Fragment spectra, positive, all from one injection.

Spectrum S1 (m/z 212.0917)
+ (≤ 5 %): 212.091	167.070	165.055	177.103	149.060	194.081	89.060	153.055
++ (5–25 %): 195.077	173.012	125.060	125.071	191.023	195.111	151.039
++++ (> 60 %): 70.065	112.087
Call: Ion formula C10H14NO4+; adduct and structure open. (p = 1.00). It comes off at 0.4 min.
Peak formulas, by exact mass: 212.091 = C10H14NO4+ (precursor) | 167.070 = C9H11O3+ | 151.039 = C8H7O3+ | 125.060 = C7H9O2+ | 70.065 = C4H8N+

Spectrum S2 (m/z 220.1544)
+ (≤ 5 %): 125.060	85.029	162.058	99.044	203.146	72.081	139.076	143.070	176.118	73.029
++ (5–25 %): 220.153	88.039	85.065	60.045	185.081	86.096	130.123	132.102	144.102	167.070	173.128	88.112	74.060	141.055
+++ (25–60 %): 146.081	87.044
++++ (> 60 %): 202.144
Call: C10H22NO4+; most likely C10H21NO4 as [M+H]+. No structure assigned. (p = 0.90). It comes off at 0.4 min.
Peak formulas, by exact mass: 220.153 = C10H22NO4+ (precursor) | 202.144 = C10H20NO3+ | 146.081 = C6H12NO3+ | 144.102 = C7H14NO2+ | 132.102 = C6H14NO2+ | 130.123 = C7H16NO+ | 125.060 = C7H9O2+ | 88.112 = C5H14N+ | 88.039 = C3H6NO2+ | 87.044 = C4H7O2+ | 86.096 = C5H12N+ | 85.065 = C5H9O+ | 85.029 = C4H5O2+ | 74.060 = C3H8NO+ | 60.045 = C2H6NO+
Ranked candidates for C10H21NO4 [M+H]+: Miglustat, CCCCN1CC(O)C(O)C(O)C1CO (10%) | none of these (90%)

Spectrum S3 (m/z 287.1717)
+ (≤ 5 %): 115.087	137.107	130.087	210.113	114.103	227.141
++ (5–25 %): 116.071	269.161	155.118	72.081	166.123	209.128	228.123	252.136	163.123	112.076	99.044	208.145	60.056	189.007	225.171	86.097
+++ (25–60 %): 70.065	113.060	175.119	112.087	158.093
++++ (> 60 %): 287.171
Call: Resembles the [M+H]+ spectrum of a known compound (CCC=CC(=O)NC(CCCNC(=N)N)C(=O)O, m/z 257.1608); the precursor differs by +CH2O. (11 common, 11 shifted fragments) Ion C12H23N4O4+, neutral C12H22N4O4. The scaffold is a hypothesis. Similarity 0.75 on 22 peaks. It comes off at 0.5 min.
Peak formulas, by exact mass: 287.171 = C12H23N4O4+ (precursor) | 269.161 = C12H21N4O3+ | 228.123 = C11H18NO4+ | 209.128 = C11H17N2O2+ | 175.119 = C6H15N4O2+ | 158.093 = C6H12N3O2+ | 130.087 = C6H12NO2+ | 116.071 = C5H10NO2+ | 115.087 = C5H11N2O+ | 114.103 = C5H12N3+ | 113.060 = C6H9O2+ | 112.087 = C5H10N3+ | 112.076 = C6H10NO+ | 99.044 = C5H7O2+ | 72.081 = C4H10N+ | 70.065 = C4H8N+

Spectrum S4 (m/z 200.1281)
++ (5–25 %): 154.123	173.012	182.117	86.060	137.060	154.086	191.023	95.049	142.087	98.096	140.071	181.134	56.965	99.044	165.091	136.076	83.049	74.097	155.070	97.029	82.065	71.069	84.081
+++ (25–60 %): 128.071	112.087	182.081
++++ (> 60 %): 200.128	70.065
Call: Ion formula C10H18NO3+; adduct and structure open. (p = 0.99). It comes off at 0.4 min.
Peak formulas, by exact mass: 200.128 = C10H18NO3+ (precursor) | 182.117 = C10H16NO2+ | 165.091 = C10H13O2+ | 155.070 = C8H11O3+ | 154.123 = C9H16NO+ | 154.086 = C8H12NO2+ | 142.087 = C7H12NO2+ | 140.071 = C7H10NO2+ | 137.060 = C8H9O2+ | 136.076 = C8H10NO+ | 128.071 = C6H10NO2+ | 99.044 = C5H7O2+ | 98.096 = C6H12N+ | 97.029 = C5H5O2+ | 95.049 = C6H7O+ | 86.060 = C4H8NO+ | 84.081 = C5H10N+ | 83.049 = C5H7O+ | 82.065 = C5H8N+ | 74.097 = C4H12N+ | 70.065 = C4H8N+

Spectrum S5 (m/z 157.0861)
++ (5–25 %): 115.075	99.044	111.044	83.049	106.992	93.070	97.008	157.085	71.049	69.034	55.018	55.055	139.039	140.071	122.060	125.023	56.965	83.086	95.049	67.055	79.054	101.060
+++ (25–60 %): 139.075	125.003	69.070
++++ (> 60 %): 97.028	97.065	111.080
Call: Ion formula C8H13O3+; adduct and structure open. (p = 1.00). It comes off at 0.5 min.
Peak formulas, by exact mass: 157.085 = C8H13O3+ (precursor) | 139.075 = C8H11O2+ | 115.075 = C6H11O2+ | 111.080 = C7H11O+ | 111.044 = C6H7O2+ | 101.060 = C5H9O2+ | 99.044 = C5H7O2+ | 97.065 = C6H9O+ | 97.028 = C5H5O2+ | 95.049 = C6H7O+ | 93.070 = C7H9+ | 83.086 = C6H11+ | 83.049 = C5H7O+ | 79.054 = C6H7+ | 71.049 = C4H7O+ | 69.070 = C5H9+ | 69.034 = C4H5O+ | 67.055 = C5H7+ | 55.055 = C4H7+ | 55.018 = C3H3O+

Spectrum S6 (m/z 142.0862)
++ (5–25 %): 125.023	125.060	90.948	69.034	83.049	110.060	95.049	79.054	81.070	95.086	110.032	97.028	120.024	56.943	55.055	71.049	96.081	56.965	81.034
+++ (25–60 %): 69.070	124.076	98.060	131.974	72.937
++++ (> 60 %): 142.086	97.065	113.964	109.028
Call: Ion formula C7H12NO2+; adduct and structure open. (p = 0.99). It comes off at 0.4 min.
Peak formulas, by exact mass: 142.086 = C7H12NO2+ (precursor) | 125.060 = C7H9O2+ | 124.076 = C7H10NO+ | 110.060 = C6H8NO+ | 98.060 = C5H8NO+ | 97.065 = C6H9O+ | 97.028 = C5H5O2+ | 96.081 = C6H10N+ | 95.049 = C6H7O+ | 83.049 = C5H7O+ | 81.070 = C6H9+ | 81.034 = C5H5O+ | 79.054 = C6H7+ | 71.049 = C4H7O+ | 69.070 = C5H9+ | 69.034 = C4H5O+ | 55.055 = C4H7+

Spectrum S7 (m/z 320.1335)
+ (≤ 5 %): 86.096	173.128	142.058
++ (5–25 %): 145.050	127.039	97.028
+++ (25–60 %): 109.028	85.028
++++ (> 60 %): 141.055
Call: C13H22NO8+; most likely C13H18O8 as [M+NH4]+. No structure assigned. (p = 0.99). It comes off at 0.4 min.
Peak formulas, by exact mass: 145.050 = C6H9O4+ | 141.055 = C7H9O3+ | 127.039 = C6H7O3+ | 109.028 = C6H5O2+ | 97.028 = C5H5O2+ | 85.028 = C4H5O2+
Ranked candidates for C13H18O8 [M+NH4]+: Methoxybenzenediol + O-Hex, COc1cc(O)ccc1OC1OC(CO)C(O)C(O)C1O (26%) | COc1cc(O)cc(OC2OC(CO)C(O)C(O)C2O)c1 (13%) | Tachioside, COc1cc(OC2OC(CO)C(O)C(O)C2O)ccc1O (12%) | COc1ccc(O)c(OC2OC(CO)C(O)C(O)C2O)c1 (7%) | COc1c(O)cccc1OC1OC(CO)C(O)C(O)C1O (6%) | none of these (36%)

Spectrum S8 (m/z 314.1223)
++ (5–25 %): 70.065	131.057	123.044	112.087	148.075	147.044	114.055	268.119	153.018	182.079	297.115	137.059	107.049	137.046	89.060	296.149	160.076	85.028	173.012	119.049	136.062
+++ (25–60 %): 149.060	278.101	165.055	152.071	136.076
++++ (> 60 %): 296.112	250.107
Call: C14H20NO7+; most likely C14H19NO7 as [M+H]+. No structure assigned. (p = 0.95). It comes off at 0.4 min.
Peak formulas, by exact mass: 296.112 = C14H18NO6+ | 278.101 = C14H16NO5+ | 268.119 = C13H18NO5+ | 250.107 = C13H16NO4+ | 165.055 = C9H9O3+ | 160.076 = C10H10NO+ | 153.018 = C7H5O4+ | 152.071 = C8H10NO2+ | 149.060 = C9H9O2+ | 148.075 = C9H10NO+ | 147.044 = C9H7O2+ | 137.059 = C8H9O2+ | 136.076 = C8H10NO+ | 123.044 = C7H7O2+ | 119.049 = C8H7O+ | 114.055 = C5H8NO2+ | 107.049 = C7H7O+ | 89.060 = C4H9O2+ | 85.028 = C4H5O2+ | 70.065 = C4H8N+
Ranked candidates for C14H19NO7 [M+H]+: O=C(O)C(Cc1ccc(O)cc1)NCC1(O)OCC(O)C1O (in silico) (13%) | O=C(O)C(Cc1ccc(O)cc1)NCC(=O)C(O)C(O)CO (in silico) (6%) | none of these (81%)

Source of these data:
Source given for the study: environmental samples
MS platform: Q Exactive
Preparation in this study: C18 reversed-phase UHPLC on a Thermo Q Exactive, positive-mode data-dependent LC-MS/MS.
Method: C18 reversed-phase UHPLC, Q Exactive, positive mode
Project: EMP 500 Metabolomics
